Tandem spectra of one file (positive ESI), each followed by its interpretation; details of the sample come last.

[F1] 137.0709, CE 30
137.071; 1.00 precursor | 94.066; 0.17 C6H8N+ (HNCO lost) | 110.060; 0.05 C6H8NO+ (HCN lost) | 92.050; 0.02 C6H6N+ (CH3NO lost) | 96.045; 0.02 C5H6NO+ (C2H3N lost) | 108.045; 0.01 C6H6NO+ (CH3N lost) | 93.058; 0.01 | 119.061; 0.01 | 106.029; 0.01
-> Level 2: 1-Methylnicotinamide | C7H9N2O | [M]+ | C[n+]1cccc(C(N)=O)c1. tR 9.6 min.

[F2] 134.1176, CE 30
134.118; 1.00 precursor | 72.081; 0.31 C4H10N+ (C2H6O2 lost) | 90.092; 0.28 C4H12NO+ (C2H4O lost) | 86.097; 0.10 C5H12N+ (CH4O2 lost) | 58.066; 0.03 C3H8N+ (C3H8O2 lost) | 88.076; 0.02 C4H10NO+ (C2H6O lost) | 70.066; 0.02 C4H8N+ (C2H8O2 lost)
-> The ion is C6H16NO2+. (p = 1.00). tR 9.6 min.

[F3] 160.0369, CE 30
116.047; 1.00 C6H7NNa+ (CO2 lost) | 160.037; 0.63 precursor | 72.081; 0.14
-> Ion C7H7NNaO2+, likely [M+Na]+ of C7H7NO2; structure open. (p = 0.94). tR 9.6 min.
Possible structures for C7H7NO2 [M+Na]+ (probability): 0.14 2-Pyridylacetic acid, O=C(O)Cc1ccccn1; 0.03 6-methylpyridine-2-carboxylic acid, Cc1cccc(C(=O)O)n1; 0.83 none of these

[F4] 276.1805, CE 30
115.076; 1.00 C6H11O2+ | 85.029; 0.96 C4H5O2+ | 276.181; 0.65 precursor | 69.071; 0.23 C5H9+ | 60.082; 0.19 C3H10N+ | 97.065; 0.18 C6H9O+ | 199.097; 0.17 C10H15O4+ (C3H11NO lost) | 144.102; 0.07 C7H14NO2+ | 59.061; 0.03
-> Level 3: CAR 6:0;O | C13H25NO5 | [M+H]+. tR 9.6 min.

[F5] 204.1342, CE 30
204.134; 1.00 precursor | 158.129; 0.36 C7H16N3O+ (CH2O2 lost) | 134.081; 0.26 C5H12NO3+ (C3H6N2 lost) | 71.061; 0.07 C3H7N2+ | 71.050; 0.07 C4H7O+ | 57.045; 0.07 C2H5N2+ | 117.055; 0.04 C5H9O3+ (C3H9N3 lost) | 173.092; 0.04 C7H13N2O3+ (CH5N lost) | 88.076; 0.02 C4H10NO+
-> Ion C8H18N3O3+, likely [M+H]+ of C8H17N3O3; structure open. (p = 0.98). tR 9.6 min.
Possible structures for C8H17N3O3 [M+H]+ (probability): 0.22 CN=C(NC)NCCCC(O)C(=O)O (in silico); 0.78 none of these

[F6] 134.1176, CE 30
134.118; 1.00 precursor | 90.092; 0.28 C4H12NO+ (C2H4O lost) | 72.081; 0.27 C4H10N+ (C2H6O2 lost) | 86.097; 0.15 C5H12N+ (CH4O2 lost) | 88.076; 0.02 C4H10NO+ (C2H6O lost) | 58.066; 0.02 C3H8N+ (C3H8O2 lost) | 116.107; 0.01
-> The ion is C6H16NO2+. (p = 1.00). tR 9.6 min.

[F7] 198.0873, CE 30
110.072; 1.00 C5H8N3+ histidine immonium | 152.082; 0.67 C7H10N3O+ (CH2O2 lost) | 156.077; 0.66 C6H10N3O2+ (C2H2O lost) | 198.087; 0.26 precursor | 180.077; 0.11 C8H10N3O2+ (H2O lost) | 95.061; 0.04 C5H7N2+
-> C8H11N3O3, seen as [M+H]+. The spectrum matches N-Acetylhistidine, CC(=O)NC(Cc1cnc[nH]1)C(=O)O (MSI level 2). No standard was run, so an isomer is possible. tR 9.6 min.

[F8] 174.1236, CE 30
174.124; 1.00 precursor | 87.045; 0.09 C4H7O2+ (C3H9N3 lost) | 104.071; 0.06 C4H10NO2+ (C3H6N2 lost) | 71.061; 0.05 C3H7N2+ | 86.061; 0.03 C4H8NO+ (C3H8N2O lost) | 88.088; 0.02 C3H10N3+ (C4H6O2 lost) | 57.045; 0.02 C2H5N2+ | 143.081; 0.01 C6H11N2O2+ (CH5N lost) | 156.113; 0.01 C7H14N3O+ (H2O lost)
-> Ion C7H16N3O2+, likely [M+H]+ of C7H15N3O2; structure open. (p = 0.92). tR 9.6 min.
Possible structures for C7H15N3O2 [M+H]+ (probability): 0.14 4-[[amino(dimethylamino)methylidene]amino]butanoic acid, CN(C)C(N)=NCCCC(=O)O; 0.86 none of these

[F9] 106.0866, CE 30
106.087; 1.00 precursor | 88.076; 0.88 C4H10NO+ (H2O lost) | 58.066; 0.82 C3H8N+ (CH4O2 lost) | 70.066; 0.81 C4H8N+ (2 H2O lost) | 60.081; 0.37 C3H10N+ (CH2O2 lost) | 61.085; 0.13 | 89.084; 0.12 | 62.088; 0.07 | 62.061; 0.04 C2H8NO+ (C2H4O lost) | 61.079; 0.03 | 68.050; 0.03
-> Ion C4H12NO2+, likely [M+H]+ of C4H11NO2; structure open. (p = 0.98). tR 9.6 min.
Possible structures for C4H11NO2 [M+H]+ (probability): 0.39 Diethanolamine, OCCNCCO; 0.61 none of these

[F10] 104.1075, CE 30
104.107; 1.00 precursor | 60.082; 0.36 C3H10N+ protonated trimethylamine | 58.066; 0.05 C3H8N+ dimethyliminium | 59.074; 0.01
-> Choline, C[N+](C)(C)CCO; C5H14NO, [M]+. No standard was run. Class: Organonitrogen compounds. (p = 0.93). tR 9.7 min.
Possible structures for C5H14NO [M]+ (probability): 0.93 Choline, C[N+](C)(C)CCO; 0.07 none of these

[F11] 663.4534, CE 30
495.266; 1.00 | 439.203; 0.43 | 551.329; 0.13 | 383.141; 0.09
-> Unknown. tR 9.7 min.

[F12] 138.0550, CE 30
138.055; 1.00 precursor | 93.058; 0.14 C6H7N+• | 120.045; 0.07 C7H6NO+ (H2O lost) | 80.050; 0.04 | 94.066; 0.02 C6H8N+ (CO2 lost) | 95.069; 0.01 | 110.060; 0.01 C6H8NO+ (CO lost) | 92.050; 0.01 C6H6N+ (CH2O2 lost) | 65.039; 0.01
-> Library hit: 3-Pyridylacetic acid; C7H7NO2; [M+H]+; O=C(O)Cc1cccnc1. No standard was run, so an isomer is possible. tR 9.7 min.

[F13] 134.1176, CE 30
134.118; 1.00 precursor | 72.081; 0.28 C4H10N+ (C2H6O2 lost) | 90.092; 0.26 C4H12NO+ (C2H4O lost) | 86.097; 0.20 C5H12N+ (CH4O2 lost) | 58.066; 0.03 C3H8N+ (C3H8O2 lost) | 88.076; 0.02 C4H10NO+ (C2H6O lost) | 70.066; 0.02 C4H8N+ (C2H8O2 lost) | 116.107; 0.01 C6H14NO+ (H2O lost)
-> The ion is C6H16NO2+. (p = 1.00). tR 9.7 min.

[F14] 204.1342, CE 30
204.134; 1.00 precursor | 158.129; 0.31 C7H16N3O+ (CH2O2 lost) | 134.081; 0.11 C5H12NO3+ (C3H6N2 lost) | 71.050; 0.04 C4H7O+ | 71.061; 0.04 C3H7N2+ | 117.055; 0.02 C5H9O3+ (C3H9N3 lost) | 57.045; 0.01
-> Ion C8H18N3O3+, likely [M+H]+ of C8H17N3O3; structure open. (p = 0.98). tR 9.7 min.
Possible structures for C8H17N3O3 [M+H]+ (probability): 0.22 CN=C(NC)NCCCC(O)C(=O)O (in silico); 0.78 none of these

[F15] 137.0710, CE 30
137.071; 1.00 precursor | 94.066; 0.20 C6H8N+ (HNCO lost) | 110.060; 0.05 C6H8NO+ (HCN lost) | 92.050; 0.02 C6H6N+ (CH3NO lost) | 96.045; 0.02 C5H6NO+ (C2H3N lost) | 108.045; 0.01 C6H6NO+ (CH3N lost)
-> C7H9N2O, seen as [M]+. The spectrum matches 1-Methylnicotinamide, C[n+]1cccc(C(N)=O)c1 (MSI level 2). Regioisomers cannot be ruled out by MS2. tR 9.7 min.

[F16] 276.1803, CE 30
85.029; 1.00 C4H5O2+ | 115.076; 0.94 C6H11O2+ | 276.181; 0.66 precursor | 199.096; 0.24 C10H15O4+ (C3H11NO lost) | 69.071; 0.21 C5H9+ | 60.081; 0.19 C3H10N+ | 97.065; 0.17 C6H9O+ | 144.102; 0.06 C7H14NO2+
-> Fragments are those of a acylcarnitine. Mass fits CAR 6:0;O, C13H25NO5, as [M+H]+. The places of the oxygens and of any double bond are not determined. tR 9.7 min.

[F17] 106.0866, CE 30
58.066; 1.00 C3H8N+ (CH4O2 lost) | 106.087; 0.71 precursor | 88.076; 0.43 C4H10NO+ (H2O lost) | 70.066; 0.36 C4H8N+ (2 H2O lost) | 60.081; 0.13 C3H10N+ (CH2O2 lost) | 89.084; 0.13 | 61.085; 0.04
-> Ion C4H12NO2+, likely [M+H]+ of C4H11NO2; structure open. (p = 0.99). tR 9.7 min.
Possible structures for C4H11NO2 [M+H]+ (probability): 0.39 Diethanolamine, OCCNCCO; 0.61 none of these

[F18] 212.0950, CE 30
212.095; 1.00 precursor | 90.092; 0.06 C4H12NO+ | 123.011; 0.03 C3H7O3S+ (C4H11NO lost) | 168.069; 0.02 C5H14NO3S+ (C2H4O lost) | 72.081; 0.02 C4H10N+ | 194.010; 0.02 | 167.993; 0.01
-> The ion is C7H18NO4S+. Class: Organic sulfonic acids and derivatives. (p = 1.00). tR 9.7 min.
Possible structures for C7H17NO4S [M+H]+ (probability): 0.30 C[N+](C)(CCO)CCCS(=O)(=O)[O-]; 0.70 none of these

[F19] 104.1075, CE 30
104.108; 1.00 precursor | 58.066; 0.42 C3H8N+ dimethyliminium | 60.082; 0.37 C3H10N+ protonated trimethylamine | 59.074; 0.01
-> Choline, C[N+](C)(C)CCO; C5H14NO, [M]+. No standard was run. Class: Organonitrogen compounds. (p = 0.93). tR 9.7 min.
Possible structures for C5H14NO [M]+ (probability): 0.93 Choline, C[N+](C)(C)CCO; 0.07 none of these

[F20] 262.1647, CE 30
85.029; 1.00 C4H5O2+ | 262.165; 0.58 precursor | 103.039; 0.28 C4H7O3+ | 203.091; 0.22 C9H15O5+ (C3H9N lost) | 101.060; 0.17 C5H9O2+ | 60.082; 0.14 C3H10N+ | 159.065; 0.13 C7H11O4+ | 144.102; 0.05 C7H14NO2+ | 83.050; 0.04 | 145.050; 0.04 | 185.081; 0.03
-> [M+H]+ of CAR 5:0;O, C12H23NO5 (rule-based lipid annotation). tR 9.7 min.

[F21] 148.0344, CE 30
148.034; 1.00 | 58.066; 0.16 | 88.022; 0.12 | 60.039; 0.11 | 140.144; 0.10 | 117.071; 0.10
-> No confident match or formula. tR 9.7 min.

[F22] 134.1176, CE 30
134.118; 1.00 precursor | 86.097; 0.29 C5H12N+ (CH4O2 lost) | 72.081; 0.28 C4H10N+ (C2H6O2 lost) | 90.092; 0.27 C4H12NO+ (C2H4O lost) | 58.066; 0.02 C3H8N+ (C3H8O2 lost) | 88.076; 0.02 C4H10NO+ (C2H6O lost) | 116.107; 0.01
-> The ion is C6H16NO2+. (p = 1.00). tR 9.7 min.

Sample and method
Sample origin: Mus musculus
MS platform: Thermo Q Exactive HF-X Orbitrap
Study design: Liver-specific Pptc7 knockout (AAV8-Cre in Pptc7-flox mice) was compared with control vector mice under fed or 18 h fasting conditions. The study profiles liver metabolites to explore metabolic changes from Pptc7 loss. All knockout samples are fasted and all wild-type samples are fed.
Treatment: fasting 18 h
Method: HILIC positive mode
Extract: acetonitrile/methanol/water 4/4/2
Genotype: hepatic Pptc7 knockout
Material: Liver
Title: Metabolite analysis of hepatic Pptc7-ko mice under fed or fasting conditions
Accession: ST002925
